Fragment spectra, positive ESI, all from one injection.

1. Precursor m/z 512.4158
133.0856 37.28 "C6H13O3+"; 177.1121 18.21 "C8H17O4+"; 221.1386 6.66 "C10H21O5+"; 239.1489 3.95; 283.1753 5.04 "C12H27O7+"; 309.1883 1.73; 327.2016 100.00 "C14H31O8+"; 495.3895 2.33; 512.4153 3.32 "precursor"
-> Likely formula C26H54O8 ([M+NH4]+, ion C26H58NO8+). Likely class: Organooxygen compounds. Retention 10.4 min.
Structure candidates for C26H54O8 [M+NH4]+, most likely first: Dodecylheptaglycol, CCCCCCCCCCCCOCCOCCOCCOCCOCCOCCOCCO: 0.18; CCCCCCCCCCC(C)OCCOCCOCCOCCOCCOCCOCCO (in silico): 0.07; CCCCCCCC(CCCC)OCCOCCOCCOCCOCCOCCOCCO: 0.06; none of these: 0.69

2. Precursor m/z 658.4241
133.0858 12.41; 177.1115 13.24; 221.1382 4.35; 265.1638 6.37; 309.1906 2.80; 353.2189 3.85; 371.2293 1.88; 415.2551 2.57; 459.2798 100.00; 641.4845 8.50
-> Not annotated. Retention 11.0 min.

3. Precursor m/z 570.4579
133.0855 21.01 "C6H13O3+"; 177.1119 19.81 "C8H17O4+"; 221.1375 5.41 "C10H21O5+"; 265.1643 2.37; 283.1748 4.62 "C12H27O7+"; 309.1915 1.21; 327.2025 5.29 "C14H31O8+"; 353.2161 1.26; 371.2274 100.00 "C16H35O9+"; 553.4305 2.26; 570.4581 16.80 "precursor"
-> Likely formula C29H60O9 ([M+NH4]+, ion C29H64NO9+). Retention 11.0 min.
Structure candidates for C29H60O9 [M+NH4]+, most likely first: CCCCCCCCCCCC(C)OCCOCCOCCOCCOCCOCCOCCOCCO: 0.23; CCCCCCCCCCCCCOCCOCCOCCOCCOCCOCCOCCOCCO: 0.06; CCCCCCC(CCCCCC)OCCOCCOCCOCCOCCOCCOCCOCCO (in silico): 0.03; none of these: 0.68

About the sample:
Organism or sample type: Streptomyces sp. MBT84
MS platform: Shimadzu 9030 QTOF mass spectrometer
Sample: material: agar culture extract; time: 5 days; medium: minimal medium agar with 1% glycerol, 0.5% mannitol, 25 mM TES; dose: 100 µM; treatment: catechol
Title: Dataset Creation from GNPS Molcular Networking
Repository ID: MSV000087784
